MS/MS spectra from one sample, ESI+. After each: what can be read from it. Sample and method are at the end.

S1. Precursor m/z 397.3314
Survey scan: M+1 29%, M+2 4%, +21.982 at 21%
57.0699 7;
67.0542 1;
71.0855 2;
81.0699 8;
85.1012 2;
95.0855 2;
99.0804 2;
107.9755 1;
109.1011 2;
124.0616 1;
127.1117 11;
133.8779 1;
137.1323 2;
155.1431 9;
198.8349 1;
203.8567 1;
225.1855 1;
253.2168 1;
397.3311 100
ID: Ion formula C24H45O4+; adduct and structure open. Likely class: Fatty Acyls. Confidence 0.99. Observed at 9.3 min. CE 23.
Assigned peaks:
- 57.0699 C4H9+
- 67.0542 C5H7+
- 71.0855 C5H11+
- 81.0699 C6H9+
- 85.1012 C6H13+
- 95.0855 C7H11+
- 99.0804 C6H11O+
- 109.1011 C8H13+
- 127.1117 C8H15O+
- 137.1323 C10H17+
- 155.1431 C10H19O+
- 225.1855 C14H25O2+
- 253.2168 C16H29O2+
- 397.3311 C24H45O4+ precursor

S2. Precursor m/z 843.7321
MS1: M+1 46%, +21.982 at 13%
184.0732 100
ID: SM 44:1;O2, C49H99N2O6P, [M+H]+; sphingomyelin by its class-specific fragments. Only the total of carbons and double bonds is known. Observed at 9.3 min. CE 23.
Assigned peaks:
- 184.0732 C5H15NO4P+

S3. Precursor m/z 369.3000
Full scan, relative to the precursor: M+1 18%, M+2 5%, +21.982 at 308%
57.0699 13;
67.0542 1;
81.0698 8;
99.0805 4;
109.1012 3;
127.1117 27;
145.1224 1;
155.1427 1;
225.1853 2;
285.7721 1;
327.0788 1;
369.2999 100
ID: Ion formula C22H41O4+; adduct and structure open. Likely class: Fatty Acyls. Confidence 1.00. Observed at 9.4 min. CE 23.
Assigned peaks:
- 57.0699 C4H9+
- 81.0698 C6H9+
- 99.0805 C6H11O+
- 109.1012 C8H13+
- 127.1117 C8H15O+
- 145.1224 C8H17O2+
- 225.1853 C14H25O2+
- 369.2999 C22H41O4+ precursor

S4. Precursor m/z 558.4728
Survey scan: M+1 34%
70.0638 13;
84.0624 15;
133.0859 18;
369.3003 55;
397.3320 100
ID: Ion formula C32H64NO6+; adduct and structure open. Likely class: Glycerolipids. Confidence 0.96. Observed at 9.4 min. CE 23.
Assigned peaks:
- 369.3003 C22H41O4+
- 397.3320 C24H45O4+

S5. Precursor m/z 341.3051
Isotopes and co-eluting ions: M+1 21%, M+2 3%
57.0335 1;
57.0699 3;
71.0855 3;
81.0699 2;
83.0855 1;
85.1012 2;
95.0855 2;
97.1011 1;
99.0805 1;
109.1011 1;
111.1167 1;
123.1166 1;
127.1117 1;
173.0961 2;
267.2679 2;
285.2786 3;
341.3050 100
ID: Ion formula C21H41O3+; adduct and structure open. Likely class: Glycerolipids. Confidence 1.00. Observed at 9.4 min. CE 23.
Assigned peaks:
- 57.0335 C3H5O+
- 57.0699 C4H9+
- 71.0855 C5H11+
- 81.0699 C6H9+
- 83.0855 C6H11+
- 85.1012 C6H13+
- 95.0855 C7H11+
- 97.1011 C7H13+
- 99.0805 C6H11O+
- 109.1011 C8H13+
- 111.1167 C8H15+
- 123.1166 C9H15+
- 127.1117 C8H15O+
- 267.2679 C18H35O+
- 285.2786 C18H37O2+
- 341.3050 C21H41O3+ precursor

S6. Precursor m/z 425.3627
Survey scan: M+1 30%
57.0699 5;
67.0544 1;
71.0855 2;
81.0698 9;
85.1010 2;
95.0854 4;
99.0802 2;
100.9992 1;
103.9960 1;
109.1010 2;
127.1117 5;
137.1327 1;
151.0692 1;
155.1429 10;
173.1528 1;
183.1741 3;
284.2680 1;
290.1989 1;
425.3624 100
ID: Ion formula C26H49O4+; adduct and structure open. May be an in-source fragment. Confidence 1.00. Observed at 9.5 min. CE 23.
Assigned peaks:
- 57.0699 C4H9+
- 67.0544 C5H7+
- 71.0855 C5H11+
- 81.0698 C6H9+
- 85.1010 C6H13+
- 95.0854 C7H11+
- 99.0802 C6H11O+
- 109.1010 C8H13+
- 127.1117 C8H15O+
- 137.1327 C10H17+
- 155.1429 C10H19O+
- 173.1528 C10H21O2+
- 183.1741 C12H23O+
- 425.3624 C26H49O4+ precursor

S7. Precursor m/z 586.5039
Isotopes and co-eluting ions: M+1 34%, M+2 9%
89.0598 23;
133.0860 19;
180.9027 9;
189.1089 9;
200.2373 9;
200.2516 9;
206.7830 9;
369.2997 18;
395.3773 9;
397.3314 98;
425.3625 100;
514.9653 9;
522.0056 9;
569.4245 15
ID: Best ion formula, uncertain: C34H68NO6+. Observed at 9.5 min. CE 23.
Assigned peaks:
- 200.2373 C13H30N+
- 369.2997 C22H41O4+
- 397.3314 C24H45O4+
- 425.3625 C26H49O4+

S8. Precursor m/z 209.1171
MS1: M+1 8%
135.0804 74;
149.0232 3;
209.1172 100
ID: Ion formula C12H17O3+; adduct and structure open. Confidence 0.96. Observed at 9.5 min. CE 23.
Assigned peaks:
- 135.0804 C9H11O+
- 209.1172 C12H17O3+ precursor

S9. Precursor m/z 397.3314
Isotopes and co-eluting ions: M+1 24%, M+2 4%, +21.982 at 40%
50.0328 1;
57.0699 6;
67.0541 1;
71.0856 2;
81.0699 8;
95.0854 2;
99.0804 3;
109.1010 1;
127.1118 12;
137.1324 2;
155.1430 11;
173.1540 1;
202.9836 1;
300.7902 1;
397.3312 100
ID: Ion formula C24H45O4+; adduct and structure open. Likely class: Fatty Acyls. Confidence 0.99. Observed at 9.5 min. CE 23.
Assigned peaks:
- 57.0699 C4H9+
- 67.0541 C5H7+
- 71.0856 C5H11+
- 81.0699 C6H9+
- 95.0854 C7H11+
- 99.0804 C6H11O+
- 109.1010 C8H13+
- 127.1118 C8H15O+
- 137.1324 C10H17+
- 155.1430 C10H19O+
- 173.1540 C10H21O2+
- 397.3312 C24H45O4+ precursor

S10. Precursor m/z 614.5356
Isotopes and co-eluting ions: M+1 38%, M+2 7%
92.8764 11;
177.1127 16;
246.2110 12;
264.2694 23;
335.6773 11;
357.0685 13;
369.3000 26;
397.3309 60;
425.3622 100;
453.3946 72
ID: Ion formula C36H72NO6+; adduct and structure open. Likely class: Glycerolipids. Confidence 1.00. Observed at 9.5 min. CE 23.
Assigned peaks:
- 264.2694 C18H34N+
- 369.3000 C22H41O4+
- 397.3309 C24H45O4+
- 425.3622 C26H49O4+
- 453.3946 C28H53O4+

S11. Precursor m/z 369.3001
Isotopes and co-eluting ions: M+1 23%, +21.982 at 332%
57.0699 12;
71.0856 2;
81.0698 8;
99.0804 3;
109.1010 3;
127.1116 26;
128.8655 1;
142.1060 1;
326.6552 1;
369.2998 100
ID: Ion formula C22H41O4+; adduct and structure open. Likely class: Fatty Acyls. May be an in-source fragment. Confidence 1.00. Observed at 9.5 min. CE 23.
Assigned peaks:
- 57.0699 C4H9+
- 71.0856 C5H11+
- 81.0698 C6H9+
- 99.0804 C6H11O+
- 109.1010 C8H13+
- 127.1116 C8H15O+
- 369.2998 C22H41O4+ precursor

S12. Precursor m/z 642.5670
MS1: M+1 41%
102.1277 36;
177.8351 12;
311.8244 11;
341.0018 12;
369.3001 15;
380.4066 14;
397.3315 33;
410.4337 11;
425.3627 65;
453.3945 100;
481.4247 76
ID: Ion formula C38H76NO6+; adduct and structure open. Likely class: Glycerolipids. Confidence 0.99. Observed at 9.6 min. CE 23.
Assigned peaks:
- 369.3001 C22H41O4+
- 397.3315 C24H45O4+
- 425.3627 C26H49O4+
- 453.3945 C28H53O4+
- 481.4247 C30H57O4+

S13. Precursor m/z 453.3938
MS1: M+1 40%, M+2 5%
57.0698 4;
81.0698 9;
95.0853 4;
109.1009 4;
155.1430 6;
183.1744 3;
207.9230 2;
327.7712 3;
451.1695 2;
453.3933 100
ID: Ion formula C28H53O4+; adduct and structure open. Confidence 0.99. Observed at 9.6 min. CE 23.
Assigned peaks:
- 57.0698 C4H9+
- 81.0698 C6H9+
- 95.0853 C7H11+
- 109.1009 C8H13+
- 155.1430 C10H19O+
- 183.1744 C12H23O+
- 453.3933 C28H53O4+ precursor

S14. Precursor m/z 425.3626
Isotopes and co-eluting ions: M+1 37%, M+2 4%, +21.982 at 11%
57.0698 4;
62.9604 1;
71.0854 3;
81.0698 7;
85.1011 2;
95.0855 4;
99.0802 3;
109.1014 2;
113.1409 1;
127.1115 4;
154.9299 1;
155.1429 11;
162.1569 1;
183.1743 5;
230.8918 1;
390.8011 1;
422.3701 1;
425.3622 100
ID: Ion formula C26H49O4+; adduct and structure open. May be an in-source fragment. Confidence 1.00. Observed at 9.6 min. CE 23.
Assigned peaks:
- 57.0698 C4H9+
- 71.0854 C5H11+
- 81.0698 C6H9+
- 85.1011 C6H13+
- 95.0855 C7H11+
- 99.0802 C6H11O+
- 109.1014 C8H13+
- 127.1115 C8H15O+
- 155.1429 C10H19O+
- 183.1743 C12H23O+
- 425.3622 C26H49O4+ precursor

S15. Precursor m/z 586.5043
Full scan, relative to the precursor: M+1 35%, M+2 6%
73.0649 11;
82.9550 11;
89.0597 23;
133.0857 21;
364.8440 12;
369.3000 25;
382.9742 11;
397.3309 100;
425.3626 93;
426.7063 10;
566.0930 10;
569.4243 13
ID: Best ion formula, uncertain: C34H68NO6+. Observed at 9.6 min. CE 23.
Assigned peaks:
- 73.0649 C4H9O+
- 369.3000 C22H41O4+
- 397.3309 C24H45O4+
- 425.3626 C26H49O4+

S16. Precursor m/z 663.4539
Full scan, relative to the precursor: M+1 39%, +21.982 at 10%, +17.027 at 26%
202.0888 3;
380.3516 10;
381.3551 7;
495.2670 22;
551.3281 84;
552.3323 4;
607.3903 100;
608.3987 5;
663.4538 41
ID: Tentative: Tris(2,4-di-tert-butylphenyl)phosphate (C42H63O4P, [M+H]+), CC(C)(C)c1ccc(OP(=O)(Oc2ccc(C(C)(C)C)cc2C(C)(C)C)Oc2ccc(C(C)(C)C)cc2C(C)(C)C)c(C(C)(C)C)c1, or a close isomer. Belongs to Organic acids and derivatives > Organic phosphoric acids and derivatives. Observed at 9.6 min. CE 23.
Assigned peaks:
- 495.2670 C30H40O4P+
- 551.3281 C34H48O4P+
- 607.3903 C38H56O4P+
- 663.4538 C42H64O4P+ precursor

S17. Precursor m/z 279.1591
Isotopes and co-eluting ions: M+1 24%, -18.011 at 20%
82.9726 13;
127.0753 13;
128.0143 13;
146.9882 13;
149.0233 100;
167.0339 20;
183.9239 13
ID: Likely formula C16H22O4 ([M+H]+, ion C16H23O4+). Likely class: Benzene and substituted derivatives. Confidence 0.95. Observed at 9.7 min. CE 23.
Candidates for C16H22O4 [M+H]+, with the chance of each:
- Diisobutyl phthalate, CC(C)COC(=O)c1ccccc1C(=O)OCC(C)C: 0.30
- Octyl hydrogen phthalate, CCCCCCCCOC(=O)c1ccccc1C(=O)O: 0.04
- Dibutyl phthalate, CCCCOC(=O)c1ccccc1C(=O)OCCCC: 0.04
- other: 0.62
Assigned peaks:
- 127.0753 C7H11O2+
- 149.0233 C8H5O3+
- 167.0339 C8H7O4+

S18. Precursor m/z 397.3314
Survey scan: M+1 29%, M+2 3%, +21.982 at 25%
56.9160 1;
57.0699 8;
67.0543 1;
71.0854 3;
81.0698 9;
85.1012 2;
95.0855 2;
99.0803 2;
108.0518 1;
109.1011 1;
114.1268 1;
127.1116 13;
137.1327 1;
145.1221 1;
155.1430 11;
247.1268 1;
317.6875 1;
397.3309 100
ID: Ion formula C24H45O4+; adduct and structure open. Likely class: Fatty Acyls. Confidence 0.99. Observed at 9.7 min. CE 23.
Assigned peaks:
- 57.0699 C4H9+
- 67.0543 C5H7+
- 71.0854 C5H11+
- 81.0698 C6H9+
- 85.1012 C6H13+
- 95.0855 C7H11+
- 99.0803 C6H11O+
- 109.1011 C8H13+
- 127.1116 C8H15O+
- 137.1327 C10H17+
- 145.1221 C8H17O2+
- 155.1430 C10H19O+
- 397.3309 C24H45O4+ precursor

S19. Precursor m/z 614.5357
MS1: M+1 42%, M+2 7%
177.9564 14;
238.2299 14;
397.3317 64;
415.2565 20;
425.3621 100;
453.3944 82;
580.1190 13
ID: Likely formula C36H68O6 ([M+NH4]+, ion C36H72NO6+). Likely class: Glycerolipids. Confidence 0.97. Observed at 9.7 min. CE 23.
Assigned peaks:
- 397.3317 C24H45O4+
- 425.3621 C26H49O4+
- 453.3944 C28H53O4+

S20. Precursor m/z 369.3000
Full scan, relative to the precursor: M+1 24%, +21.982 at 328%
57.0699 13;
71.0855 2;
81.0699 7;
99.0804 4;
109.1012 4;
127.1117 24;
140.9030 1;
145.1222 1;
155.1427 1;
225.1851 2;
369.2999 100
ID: Ion formula C22H41O4+; adduct and structure open. Likely class: Fatty Acyls. May be an in-source fragment. Confidence 1.00. Observed at 9.7 min. CE 23.
Assigned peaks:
- 57.0699 C4H9+
- 71.0855 C5H11+
- 81.0699 C6H9+
- 99.0804 C6H11O+
- 109.1012 C8H13+
- 127.1117 C8H15O+
- 145.1222 C8H17O2+
- 155.1427 C10H19O+
- 225.1851 C14H25O2+
- 369.2999 C22H41O4+ precursor

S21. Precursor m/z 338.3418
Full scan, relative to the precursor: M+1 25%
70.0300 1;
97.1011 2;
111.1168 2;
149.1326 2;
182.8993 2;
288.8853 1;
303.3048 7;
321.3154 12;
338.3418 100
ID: Ion formula C22H44NO+; adduct and structure open. Confidence 1.00. Observed at 9.7 min. CE 23.
Assigned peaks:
- 97.1011 C7H13+
- 111.1168 C8H15+
- 149.1326 C11H17+
- 303.3048 C22H39+
- 321.3154 C22H41O+
- 338.3418 C22H44NO+ precursor

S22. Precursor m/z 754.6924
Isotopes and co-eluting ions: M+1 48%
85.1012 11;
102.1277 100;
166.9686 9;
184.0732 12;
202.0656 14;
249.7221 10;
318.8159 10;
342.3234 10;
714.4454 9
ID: Ion formula C46H92NO6+; adduct and structure open. Confidence 0.90. Observed at 9.7 min. CE 23.
Assigned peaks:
- 85.1012 C6H13+
- 184.0732 C9H12O4+•

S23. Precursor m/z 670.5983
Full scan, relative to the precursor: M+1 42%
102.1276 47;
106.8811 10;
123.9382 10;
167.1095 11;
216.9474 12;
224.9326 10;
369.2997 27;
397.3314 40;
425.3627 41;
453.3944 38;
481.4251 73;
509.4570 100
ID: Ion formula C40H80NO6+; adduct and structure open. Likely class: Glycerolipids. Confidence 0.99. Observed at 9.8 min. CE 23.
Assigned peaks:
- 369.2997 C22H41O4+
- 397.3314 C24H45O4+
- 425.3627 C26H49O4+
- 453.3944 C28H53O4+
- 481.4251 C30H57O4+
- 509.4570 C32H61O4+

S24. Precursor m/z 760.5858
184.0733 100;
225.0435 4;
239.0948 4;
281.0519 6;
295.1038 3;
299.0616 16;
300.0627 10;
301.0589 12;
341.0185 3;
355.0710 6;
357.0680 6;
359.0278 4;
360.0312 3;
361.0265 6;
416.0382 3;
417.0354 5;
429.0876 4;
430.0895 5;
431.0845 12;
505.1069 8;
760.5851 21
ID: Likely formula C42H82NO8P ([M+H]+, ion C42H83NO8P+). Likely class: Glycerophospholipids. Confidence 0.94. Observed at 9.8 min. CE 23.
Assigned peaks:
- 184.0733 C5H15NO4P+
- 760.5851 C42H83NO8P+ precursor

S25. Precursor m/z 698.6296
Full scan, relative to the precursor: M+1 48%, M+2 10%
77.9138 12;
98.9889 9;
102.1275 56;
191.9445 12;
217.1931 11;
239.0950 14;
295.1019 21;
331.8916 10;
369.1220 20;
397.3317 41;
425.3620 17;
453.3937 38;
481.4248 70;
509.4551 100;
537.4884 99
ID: Ion formula C42H84NO6+; adduct and structure open. Likely class: Glycerolipids. Confidence 0.99. Observed at 9.8 min. CE 23.
Assigned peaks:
- 397.3317 C24H45O4+
- 425.3620 C26H49O4+
- 453.3937 C28H53O4+
- 481.4248 C30H57O4+
- 509.4551 C32H61O4+
- 537.4884 C34H65O4+

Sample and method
Species: Homo sapiens
Mass spectrometer: Thermo Orbitrap Exploris 240
Preparation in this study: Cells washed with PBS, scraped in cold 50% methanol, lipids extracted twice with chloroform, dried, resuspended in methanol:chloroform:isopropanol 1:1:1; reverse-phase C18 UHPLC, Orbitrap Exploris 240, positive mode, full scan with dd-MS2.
Time: 48 hours post infection
Treatment: mock infection
Material: cultured fibroblast cells
Strain: HFF-hTERT fibroblasts
Sample: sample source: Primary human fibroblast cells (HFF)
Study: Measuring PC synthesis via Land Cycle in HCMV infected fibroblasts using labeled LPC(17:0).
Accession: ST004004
